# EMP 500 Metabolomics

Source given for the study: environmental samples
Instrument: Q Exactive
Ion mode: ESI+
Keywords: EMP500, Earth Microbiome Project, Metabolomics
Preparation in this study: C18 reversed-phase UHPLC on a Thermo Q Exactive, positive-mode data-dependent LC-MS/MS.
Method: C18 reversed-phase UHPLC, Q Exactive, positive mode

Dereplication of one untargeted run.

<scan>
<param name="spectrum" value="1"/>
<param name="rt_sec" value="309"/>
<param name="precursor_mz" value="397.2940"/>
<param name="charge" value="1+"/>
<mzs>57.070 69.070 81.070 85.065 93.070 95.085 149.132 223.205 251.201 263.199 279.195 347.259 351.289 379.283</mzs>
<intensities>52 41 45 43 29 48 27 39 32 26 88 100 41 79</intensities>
<ann>"C4H9+" "C5H9+" "C6H9+" "C5H9O+" "C7H9+" "C7H11+" "C11H17+" "C15H27O+" "C16H27O2+" "C17H27O2+" "C17H27O3+" "C22H35O3+" "C22H39O3+" "C23H39O4+"</ann>
</scan>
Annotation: Ion formula C23H41O5+; adduct and structure open. Confidence 1.00.

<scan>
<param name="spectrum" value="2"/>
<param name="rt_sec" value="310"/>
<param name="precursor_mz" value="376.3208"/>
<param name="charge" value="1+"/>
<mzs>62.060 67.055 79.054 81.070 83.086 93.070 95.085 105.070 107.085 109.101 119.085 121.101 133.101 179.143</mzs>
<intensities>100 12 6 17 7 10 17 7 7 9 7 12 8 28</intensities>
<ann>"C2H8NO+" "C5H7+" "C6H7+" "C6H9+" "C6H11+" "C7H9+" "C7H11+" "C8H9+" "C8H11+" "C8H13+" "C9H11+" "C9H13+" "C10H13+" "C12H19O+"</ann>
</scan>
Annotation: Lipid: NAE 22:4 (C24H41NO2, [M+H]+).

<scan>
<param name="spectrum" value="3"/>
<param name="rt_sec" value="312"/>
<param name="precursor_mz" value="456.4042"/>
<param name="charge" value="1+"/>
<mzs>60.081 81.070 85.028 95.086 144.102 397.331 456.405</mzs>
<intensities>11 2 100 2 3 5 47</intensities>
<ann>"C3H10N+" "" "C4H5O2+" "" "" "C24H45O4+" "C27H54NO4+ precursor"</ann>
</scan>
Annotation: Lipid: CAR 20:0 (C27H53NO4, [M+H]+).

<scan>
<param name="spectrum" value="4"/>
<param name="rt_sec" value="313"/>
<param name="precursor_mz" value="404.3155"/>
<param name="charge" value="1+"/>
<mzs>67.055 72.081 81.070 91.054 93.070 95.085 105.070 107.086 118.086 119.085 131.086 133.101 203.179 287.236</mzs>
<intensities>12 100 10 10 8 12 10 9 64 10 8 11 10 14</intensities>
<ann>"C5H7+" "C4H10N+" "C6H9+" "C7H7+" "C7H9+" "C7H11+" "C8H9+" "C8H11+" "C5H12NO2+" "C9H11+" "C10H11+" "C10H13+" "C15H23+" "C20H31O+"</ann>
</scan>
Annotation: Likely formula C25H41NO3 ([M+H]+, ion C25H42NO3+). Likely class: Carboxylic acids and derivatives. Confidence 0.94.

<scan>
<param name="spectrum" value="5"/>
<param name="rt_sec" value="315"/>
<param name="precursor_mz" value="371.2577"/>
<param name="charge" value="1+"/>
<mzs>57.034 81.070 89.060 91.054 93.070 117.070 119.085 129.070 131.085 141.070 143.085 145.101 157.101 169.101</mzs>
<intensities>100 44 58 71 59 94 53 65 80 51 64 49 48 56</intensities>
<ann>"C3H5O+" "C6H9+" "" "C7H7+" "C7H9+" "C9H9+" "C9H11+" "C10H9+" "C10H11+" "C11H9+" "C11H11+" "C11H13+" "C12H13+" "C13H13+"</ann>
</scan>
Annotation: Ion formula C24H35O3+; adduct and structure open. Confidence 0.99.

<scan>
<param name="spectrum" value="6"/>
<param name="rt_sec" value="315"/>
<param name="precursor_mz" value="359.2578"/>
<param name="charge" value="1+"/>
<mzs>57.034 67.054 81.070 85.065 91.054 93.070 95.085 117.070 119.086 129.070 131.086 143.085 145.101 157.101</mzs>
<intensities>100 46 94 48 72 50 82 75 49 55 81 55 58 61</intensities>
<ann>"C3H5O+" "C5H7+" "C6H9+" "C5H9O+" "C7H7+" "C7H9+" "C7H11+" "C9H9+" "C9H11+" "C10H9+" "C10H11+" "C11H11+" "C11H13+" "C12H13+"</ann>
</scan>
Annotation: Ion formula C23H35O3+; adduct and structure open. Confidence 1.00.

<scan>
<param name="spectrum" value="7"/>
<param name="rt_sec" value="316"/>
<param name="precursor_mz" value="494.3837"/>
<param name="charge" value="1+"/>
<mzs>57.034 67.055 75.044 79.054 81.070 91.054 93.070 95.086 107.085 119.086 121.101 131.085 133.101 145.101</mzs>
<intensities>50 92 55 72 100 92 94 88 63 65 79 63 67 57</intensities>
<ann>"C3H5O+" "C5H7+" "C3H7O2+" "C6H7+" "C6H9+" "C7H7+" "C7H9+" "C7H11+" "C8H11+" "C9H11+" "C9H13+" "C10H11+" "C10H13+" "C11H13+"</ann>
</scan>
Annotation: Tentative composition C29H52NO5+. Confidence 0.76.

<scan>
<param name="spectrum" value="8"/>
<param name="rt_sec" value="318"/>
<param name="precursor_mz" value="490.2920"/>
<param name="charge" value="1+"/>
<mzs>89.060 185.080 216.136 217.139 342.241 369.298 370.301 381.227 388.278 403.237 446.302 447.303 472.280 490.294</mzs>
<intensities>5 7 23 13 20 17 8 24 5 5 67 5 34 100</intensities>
<ann>"" "C9H13O4+" "" "" "" "C22H41O4+" "" "" "" "" "C23H45NO5P+" "" "C24H43NO6P+" "C24H45NO7P+ precursor"</ann>
</scan>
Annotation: Formula only (level 4): C24H44NO7P, [M+H]+.

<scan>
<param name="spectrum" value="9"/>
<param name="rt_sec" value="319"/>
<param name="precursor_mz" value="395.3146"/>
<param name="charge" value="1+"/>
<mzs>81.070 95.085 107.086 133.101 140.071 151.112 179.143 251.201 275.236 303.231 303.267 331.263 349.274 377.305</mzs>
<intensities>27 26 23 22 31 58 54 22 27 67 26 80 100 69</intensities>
<ann>"C6H9+" "C7H11+" "C8H11+" "C10H13+" "" "C10H15O+" "C12H19O+" "C16H27O2+" "C19H31O+" "" "C21H35O+" "C22H35O2+" "C22H37O3+" "C24H41O3+"</ann>
</scan>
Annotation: Ion formula C24H43O4+; adduct and structure open. Confidence 0.97.

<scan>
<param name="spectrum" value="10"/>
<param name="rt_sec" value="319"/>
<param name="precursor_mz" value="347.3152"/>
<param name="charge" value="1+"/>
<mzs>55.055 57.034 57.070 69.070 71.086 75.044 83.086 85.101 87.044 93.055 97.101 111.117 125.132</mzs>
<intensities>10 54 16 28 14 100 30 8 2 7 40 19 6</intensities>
<ann>"C4H7+" "C3H5O+" "C4H9+" "C5H9+" "C5H11+" "C3H7O2+" "C6H11+" "C6H13+" "" "C3H9O3+" "C7H13+" "C8H15+" "C9H17+"</ann>
</scan>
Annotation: Likely formula C20H42O4 ([M+H]+, ion C20H43O4+). Confidence 0.99.
Structure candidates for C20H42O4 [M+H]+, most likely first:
- 3-(2-hydroxyheptadecoxy)propane-1,2-diol, CCCCCCCCCCCCCCCC(O)COCC(O)CO: 0.05
- 1-O-(2R-methoxy-hexadecyl)-glycerol, CCCCCCCCCCCCCCC(COCC(O)CO)OC: 0.05
- other: 0.90

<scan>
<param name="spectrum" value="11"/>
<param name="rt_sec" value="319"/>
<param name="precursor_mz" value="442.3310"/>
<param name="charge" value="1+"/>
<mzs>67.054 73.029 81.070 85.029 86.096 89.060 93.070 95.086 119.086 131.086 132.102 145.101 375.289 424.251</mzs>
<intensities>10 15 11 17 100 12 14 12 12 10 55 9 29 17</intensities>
<ann>"C5H7+" "C3H5O2+" "C6H9+" "C4H5O2+" "C5H12N+" "" "C7H9+" "C7H11+" "C9H11+" "C10H11+" "C6H14NO2+" "C11H13+" "C24H39O3+" ""</ann>
</scan>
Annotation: Likely formula C28H43NO3 ([M+H]+, ion C28H44NO3+). Likely class: Carboxylic acids and derivatives. Confidence 0.91.

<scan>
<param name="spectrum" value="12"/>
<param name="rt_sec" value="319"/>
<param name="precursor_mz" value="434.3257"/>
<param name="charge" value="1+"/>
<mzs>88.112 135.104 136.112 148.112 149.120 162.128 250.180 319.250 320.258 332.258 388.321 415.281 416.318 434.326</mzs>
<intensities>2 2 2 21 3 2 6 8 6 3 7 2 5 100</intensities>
<ann>"C5H14N+" "" "C9H14N+" "C10H14N+" "C10H15N+•" "C11H16N+" "C15H24NO2+" "C20H33NO2+•" "C20H34NO2+" "C21H34NO2+" "C25H42NO2+" "" "C26H42NO3+" "C26H44NO4+ precursor"</ann>
</scan>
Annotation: Ion formula C26H44NO4+; adduct and structure open. Confidence 0.93.

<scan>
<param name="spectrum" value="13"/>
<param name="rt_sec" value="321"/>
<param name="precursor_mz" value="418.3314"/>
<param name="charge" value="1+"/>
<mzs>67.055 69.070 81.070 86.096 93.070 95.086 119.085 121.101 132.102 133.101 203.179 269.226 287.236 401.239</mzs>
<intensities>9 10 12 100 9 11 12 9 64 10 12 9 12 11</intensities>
<ann>"C5H7+" "C5H9+" "C6H9+" "C5H12N+" "C7H9+" "C7H11+" "C9H11+" "C9H13+" "C6H14NO2+" "C10H13+" "C15H23+" "C20H29+" "C20H31O+" ""</ann>
</scan>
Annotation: Likely formula C26H43NO3 ([M+H]+, ion C26H44NO3+). Likely class: Carboxylic acids and derivatives. Confidence 0.96.

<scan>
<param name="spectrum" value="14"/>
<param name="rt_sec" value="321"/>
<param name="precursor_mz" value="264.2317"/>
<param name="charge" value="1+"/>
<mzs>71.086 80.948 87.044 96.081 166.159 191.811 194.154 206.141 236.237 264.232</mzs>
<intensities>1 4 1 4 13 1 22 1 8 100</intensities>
<ann>"C5H11+" "" "" "C6H10N+" "C11H20N+" "" "C12H20NO+" "" "C16H30N+" "C17H30NO+ precursor"</ann>
</scan>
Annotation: Ion formula C17H30NO+; adduct and structure open. Confidence 0.98.

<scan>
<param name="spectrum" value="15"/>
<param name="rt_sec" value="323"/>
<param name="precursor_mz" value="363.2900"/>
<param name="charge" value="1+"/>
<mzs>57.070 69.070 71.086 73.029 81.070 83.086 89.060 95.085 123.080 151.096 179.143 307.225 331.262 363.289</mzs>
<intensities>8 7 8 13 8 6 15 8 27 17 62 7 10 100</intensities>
<ann>"C4H9+" "C5H9+" "C5H11+" "C3H5O2+" "C6H9+" "C6H11+" "" "C7H11+" "C8H11O+" "" "C12H19O+" "" "C22H35O2+" "C23H39O3+ precursor"</ann>
</scan>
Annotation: Ion formula C23H39O3+; adduct and structure open. Confidence 0.93.
Structure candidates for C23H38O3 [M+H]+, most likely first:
- methyl 11-(3,4-dimethyl-5-pentylfuran-2-yl)undec-10-enoate, CCCCCc1oc(C=CCCCCCCCCC(=O)OC)c(C)c1C: 0.19
- other: 0.81

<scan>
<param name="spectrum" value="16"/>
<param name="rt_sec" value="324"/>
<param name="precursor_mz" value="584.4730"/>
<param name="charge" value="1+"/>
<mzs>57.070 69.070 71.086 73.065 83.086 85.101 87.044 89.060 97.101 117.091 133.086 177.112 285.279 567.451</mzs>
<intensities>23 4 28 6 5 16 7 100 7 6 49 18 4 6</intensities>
<ann>"C4H9+" "C5H9+" "C5H11+" "C4H9O+" "C6H11+" "C6H13+" "C4H7O2+" "C4H9O2+" "C7H13+" "C6H13O2+" "C6H13O3+" "C8H17O4+" "C18H37O2+" ""</ann>
</scan>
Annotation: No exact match. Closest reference: Polidocanol, CCCCCCCCCCCCOCCOCCOCCOCCOCCOCCOCCOCCOCCO ([M+NH4]+ 600.4681), shifted by -15.9949 (-O). Likely C30H62O9, observed as [M+NH4]+. Likely change: one oxygen fewer (a deoxy form). The scaffold is a hypothesis.

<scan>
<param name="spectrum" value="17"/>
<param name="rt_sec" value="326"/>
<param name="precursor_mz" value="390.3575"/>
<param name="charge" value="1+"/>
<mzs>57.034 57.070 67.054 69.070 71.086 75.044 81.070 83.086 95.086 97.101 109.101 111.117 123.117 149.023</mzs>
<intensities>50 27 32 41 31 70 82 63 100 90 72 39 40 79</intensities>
<ann>"C3H5O+" "C4H9+" "C5H7+" "C5H9+" "C5H11+" "C3H7O2+" "C6H9+" "C6H11+" "C7H11+" "C7H13+" "C8H13+" "C8H15+" "C9H15+" ""</ann>
</scan>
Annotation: Ion formula C22H48NO4+; adduct and structure open. This ion alone may not settle the call. Confidence 0.94.

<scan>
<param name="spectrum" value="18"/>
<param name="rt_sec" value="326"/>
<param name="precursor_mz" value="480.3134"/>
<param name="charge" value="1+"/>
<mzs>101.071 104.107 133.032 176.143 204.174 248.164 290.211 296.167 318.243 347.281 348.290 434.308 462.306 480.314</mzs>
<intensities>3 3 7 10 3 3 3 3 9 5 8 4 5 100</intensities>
<ann>"" "C5H14NO+" "C5H9O2S+" "C12H18N+" "C14H22N+" "C15H22NO2+" "C18H28NO2+" "C16H26NO2S+" "C20H32NO2+" "C22H37NO2+•" "C22H38NO2+" "C26H44NO2S+" "" "C27H46NO4S+ precursor"</ann>
</scan>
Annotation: Tentative composition C27H46NO4S+. Confidence 0.54.

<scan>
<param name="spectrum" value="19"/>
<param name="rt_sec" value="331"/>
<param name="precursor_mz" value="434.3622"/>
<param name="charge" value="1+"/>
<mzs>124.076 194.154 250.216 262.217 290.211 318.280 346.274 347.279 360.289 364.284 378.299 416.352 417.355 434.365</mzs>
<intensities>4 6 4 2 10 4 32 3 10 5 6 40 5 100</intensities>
<ann>"C7H10NO+" "C12H20NO+" "C16H28NO+" "C17H28NO+" "C18H28NO2+" "C21H36NO+" "C22H36NO2+" "" "C23H38NO2+" "C22H38NO3+" "C23H40NO3+" "C27H46NO2+" "" "C27H48NO3+ precursor"</ann>
</scan>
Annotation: Ion formula C27H48NO3+; adduct and structure open. Confidence 0.99.

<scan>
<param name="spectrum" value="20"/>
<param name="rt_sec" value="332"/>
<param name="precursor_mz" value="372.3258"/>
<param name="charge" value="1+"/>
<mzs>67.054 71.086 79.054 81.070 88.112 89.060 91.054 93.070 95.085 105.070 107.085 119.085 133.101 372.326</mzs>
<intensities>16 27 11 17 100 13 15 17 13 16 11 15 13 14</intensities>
<ann>"C5H7+" "C5H11+" "C6H7+" "C6H9+" "C5H14N+" "" "C7H7+" "C7H9+" "C7H11+" "C8H9+" "C8H11+" "C9H11+" "C10H13+" "C25H42NO+ precursor"</ann>
</scan>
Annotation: Ion formula C25H42NO+; adduct and structure open. Likely class: Fatty Acyls. Confidence 1.00.
Structure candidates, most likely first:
- amylamine-C20:5, CCC=CCC=CCC=CCC=CCC=CCCCC(=O)NCCCCC as [M+H]+: 0.07
- CCCCCNC(=O)CCCC=CCC=CCC=CC=CC(O)CCCCC as [M+H-H2O]+ (in silico): 0.06
- other: 0.87

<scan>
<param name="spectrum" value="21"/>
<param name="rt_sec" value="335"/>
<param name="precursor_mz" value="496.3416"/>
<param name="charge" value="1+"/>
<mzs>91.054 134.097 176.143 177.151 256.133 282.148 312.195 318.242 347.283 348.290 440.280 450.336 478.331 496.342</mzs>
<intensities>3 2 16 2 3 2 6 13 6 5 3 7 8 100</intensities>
<ann>"C7H7+" "C9H12N+" "C12H18N+" "C12H19N+•" "C16H18NO2+" "C18H20NO2+" "C20H26NO2+" "C20H32NO2+" "C22H37NO2+•" "C22H38NO2+" "C27H38NO4+" "C30H44NO2+" "C31H44NO3+" "C31H46NO4+ precursor"</ann>
</scan>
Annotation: Tentative composition C31H46NO4+. Confidence 0.70.

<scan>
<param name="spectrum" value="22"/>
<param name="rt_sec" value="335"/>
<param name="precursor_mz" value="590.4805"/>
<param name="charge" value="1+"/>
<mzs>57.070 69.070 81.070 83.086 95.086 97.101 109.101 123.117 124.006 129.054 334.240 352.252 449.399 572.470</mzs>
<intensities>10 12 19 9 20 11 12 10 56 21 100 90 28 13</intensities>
<ann>"C4H9+" "C5H9+" "C6H9+" "C6H11+" "C7H11+" "C7H13+" "C8H13+" "C9H15+" "C2H6NO3S+" "C6H9O3+" "C17H36NO3S+" "C17H38NO4S+" "" "C33H66NO4S+"</ann>
</scan>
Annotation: Likely formula C33H67NO5S ([M+H]+, ion C33H68NO5S+). Likely class: Fatty Acyls. Confidence 0.95.
Structure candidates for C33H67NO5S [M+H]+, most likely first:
- 2-(hexadecanoylamino)-3-hydroxyheptadecane-1-sulfonic acid, CCCCCCCCCCCCCCCC(=O)NC(CS(=O)(=O)O)C(O)CCCCCCCCCCCCCC: 0.13
- CC(C)CCCCCCCCCCCCC(=O)NC(CS(=O)(=O)O)C(O)CCCCCCCCCCCC(C)C (in silico): 0.03
- other: 0.84

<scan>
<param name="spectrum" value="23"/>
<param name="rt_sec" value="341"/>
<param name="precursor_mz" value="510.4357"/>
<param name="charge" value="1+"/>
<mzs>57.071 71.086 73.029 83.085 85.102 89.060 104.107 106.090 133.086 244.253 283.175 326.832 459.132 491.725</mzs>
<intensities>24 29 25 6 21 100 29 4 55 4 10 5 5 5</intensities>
<ann>"C4H9+" "C5H11+" "C3H5O2+" "C6H11+" "C6H13+" "" "" "" "" "" "C12H27O7+" "" "" ""</ann>
</scan>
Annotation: Ion formula C27H60NO7+; adduct and structure open. Likely class: Organooxygen compounds. Confidence 0.96.

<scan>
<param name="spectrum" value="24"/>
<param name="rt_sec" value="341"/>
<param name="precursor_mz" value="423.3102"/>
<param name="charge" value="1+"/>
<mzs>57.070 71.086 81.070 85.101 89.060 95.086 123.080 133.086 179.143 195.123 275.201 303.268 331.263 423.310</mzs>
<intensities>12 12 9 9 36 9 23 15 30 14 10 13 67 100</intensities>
<ann>"C4H9+" "C5H11+" "C6H9+" "C6H13+" "" "C7H11+" "C8H11O+" "" "C12H19O+" "C8H19O5+" "C18H27O2+" "C21H35O+" "C22H35O2+" "C25H43O5+ precursor"</ann>
</scan>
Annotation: Tentative composition C25H43O5+. Confidence 0.57.

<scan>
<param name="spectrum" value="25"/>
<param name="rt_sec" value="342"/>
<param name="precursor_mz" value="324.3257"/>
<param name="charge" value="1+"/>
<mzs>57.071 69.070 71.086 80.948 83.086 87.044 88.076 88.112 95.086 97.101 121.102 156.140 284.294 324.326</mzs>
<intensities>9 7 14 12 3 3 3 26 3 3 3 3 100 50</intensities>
<ann>"C4H9+" "C5H9+" "C5H11+" "" "" "" "" "C5H14N+" "" "" "" "" "C18H38NO+" "C21H42NO+ precursor"</ann>
</scan>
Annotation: Ion formula C21H42NO+; adduct and structure open. Confidence 1.00.

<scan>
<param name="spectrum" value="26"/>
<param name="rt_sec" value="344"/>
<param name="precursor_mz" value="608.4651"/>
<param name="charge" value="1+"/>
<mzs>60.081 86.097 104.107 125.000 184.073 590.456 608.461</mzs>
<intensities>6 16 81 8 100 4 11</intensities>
<ann>"C3H10N+" "C5H12N+" "C5H14NO+" "C2H6O4P+" "C5H15NO4P+" "C32H65NO6P+" "C32H67NO7P+ precursor"</ann>
</scan>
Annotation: LPC 24:0, C32H66NO7P, [M+H]+; lysophosphatidylcholine by its class-specific fragments. Branching and the place of the chain on the backbone are not determined.

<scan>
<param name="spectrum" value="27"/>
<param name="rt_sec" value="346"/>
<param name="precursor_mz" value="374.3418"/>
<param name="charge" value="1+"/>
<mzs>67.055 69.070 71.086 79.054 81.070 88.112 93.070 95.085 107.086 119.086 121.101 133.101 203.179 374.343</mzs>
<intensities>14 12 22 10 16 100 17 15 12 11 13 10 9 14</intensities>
<ann>"C5H7+" "C5H9+" "C5H11+" "C6H7+" "C6H9+" "C5H14N+" "C7H9+" "C7H11+" "C8H11+" "C9H11+" "C9H13+" "C10H13+" "C15H23+" "C25H44NO+ precursor"</ann>
</scan>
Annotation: Likely formula C25H43NO ([M+H]+, ion C25H44NO+). Likely class: Fatty Acyls. Confidence 0.95.
Structure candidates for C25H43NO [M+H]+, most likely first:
- CCCCC=CCC=CCC=CCC=CCCCCC(=O)NCCCCC (in silico): 0.17
- other: 0.83

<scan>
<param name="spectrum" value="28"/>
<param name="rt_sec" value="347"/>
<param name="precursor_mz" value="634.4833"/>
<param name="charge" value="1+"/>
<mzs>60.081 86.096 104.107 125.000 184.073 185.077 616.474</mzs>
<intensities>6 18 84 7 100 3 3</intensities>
<ann>"C3H10N+" "C5H12N+" "C5H14NO+" "C2H6O4P+" "C5H15NO4P+" "" ""</ann>
</scan>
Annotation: Likely formula C34H68NO7P ([M+H]+, ion C34H69NO7P+). Likely class: Glycerophospholipids. Confidence 0.98.

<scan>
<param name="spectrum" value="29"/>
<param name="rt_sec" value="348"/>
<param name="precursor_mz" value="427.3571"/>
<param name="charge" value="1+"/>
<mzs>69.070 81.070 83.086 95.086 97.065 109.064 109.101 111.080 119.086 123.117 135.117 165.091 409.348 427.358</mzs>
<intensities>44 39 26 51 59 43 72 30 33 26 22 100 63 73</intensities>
<ann>"C5H9+" "C6H9+" "C6H11+" "C7H11+" "C6H9O+" "C7H9O+" "C8H13+" "C7H11O+" "C9H11+" "C9H15+" "C10H15+" "C10H13O2+" "C29H45O+" "C29H47O2+ precursor"</ann>
</scan>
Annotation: Ion formula C29H47O2+; adduct and structure open. Likely class: Steroids and steroid derivatives. Confidence 1.00.

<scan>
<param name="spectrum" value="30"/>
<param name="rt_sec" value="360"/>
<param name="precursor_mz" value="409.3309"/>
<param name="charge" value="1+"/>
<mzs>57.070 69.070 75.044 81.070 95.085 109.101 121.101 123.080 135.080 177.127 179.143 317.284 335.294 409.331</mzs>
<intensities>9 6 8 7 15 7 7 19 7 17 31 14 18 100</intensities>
<ann>"C4H9+" "C5H9+" "C3H7O2+" "C6H9+" "C7H11+" "C8H13+" "C9H13+" "C8H11O+" "C9H11O+" "C12H17O+" "C12H19O+" "C22H37O+" "C22H39O2+" "C25H45O4+ precursor"</ann>
</scan>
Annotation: Ion formula C25H45O4+; adduct and structure open. Confidence 0.93.

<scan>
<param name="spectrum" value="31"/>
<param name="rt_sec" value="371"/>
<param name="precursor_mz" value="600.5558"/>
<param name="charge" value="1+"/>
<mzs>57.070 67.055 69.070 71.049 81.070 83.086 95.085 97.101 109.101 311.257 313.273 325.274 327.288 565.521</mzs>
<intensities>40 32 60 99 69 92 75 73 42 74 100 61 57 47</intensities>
<ann>"C4H9+" "C5H7+" "C5H9+" "C4H7O+" "C6H9+" "C6H11+" "C7H11+" "C7H13+" "C8H13+" "C19H35O3+" "C19H37O3+" "C20H37O3+" "C20H39O3+" "C36H69O4+"</ann>
</scan>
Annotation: Level 3: DG 16:0_17:0 | C36H70O5 | [M+NH4]+.

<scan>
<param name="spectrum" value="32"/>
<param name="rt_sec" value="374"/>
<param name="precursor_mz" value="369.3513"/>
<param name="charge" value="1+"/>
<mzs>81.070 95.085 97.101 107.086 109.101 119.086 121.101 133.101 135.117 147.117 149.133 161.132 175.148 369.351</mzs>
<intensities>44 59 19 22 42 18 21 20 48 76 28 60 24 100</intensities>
<ann>"C6H9+" "C7H11+" "C7H13+" "C8H11+" "C8H13+" "C9H11+" "C9H13+" "C10H13+" "C10H15+" "C11H15+" "C11H17+" "C12H17+" "C13H19+" "C27H45+ precursor"</ann>
</scan>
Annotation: Ion formula C27H45+; adduct and structure open. Likely class: Steroids and steroid derivatives. Confidence 1.00.

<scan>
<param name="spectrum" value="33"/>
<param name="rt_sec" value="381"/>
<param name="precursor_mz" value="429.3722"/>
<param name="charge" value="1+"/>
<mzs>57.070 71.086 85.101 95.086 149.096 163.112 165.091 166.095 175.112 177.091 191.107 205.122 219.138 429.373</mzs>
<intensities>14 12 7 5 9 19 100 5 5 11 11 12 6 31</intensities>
<ann>"C4H9+" "C5H11+" "C6H13+" "C7H11+" "C10H13O+" "C11H15O+" "C10H13O2+" "" "C12H15O+" "C11H13O2+" "C12H15O2+" "C13H17O2+" "C14H19O2+" "C29H49O2+ precursor"</ann>
</scan>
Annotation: Ion formula C29H49O2+; adduct and structure open. Likely class: Prenol lipids. Confidence 0.99.
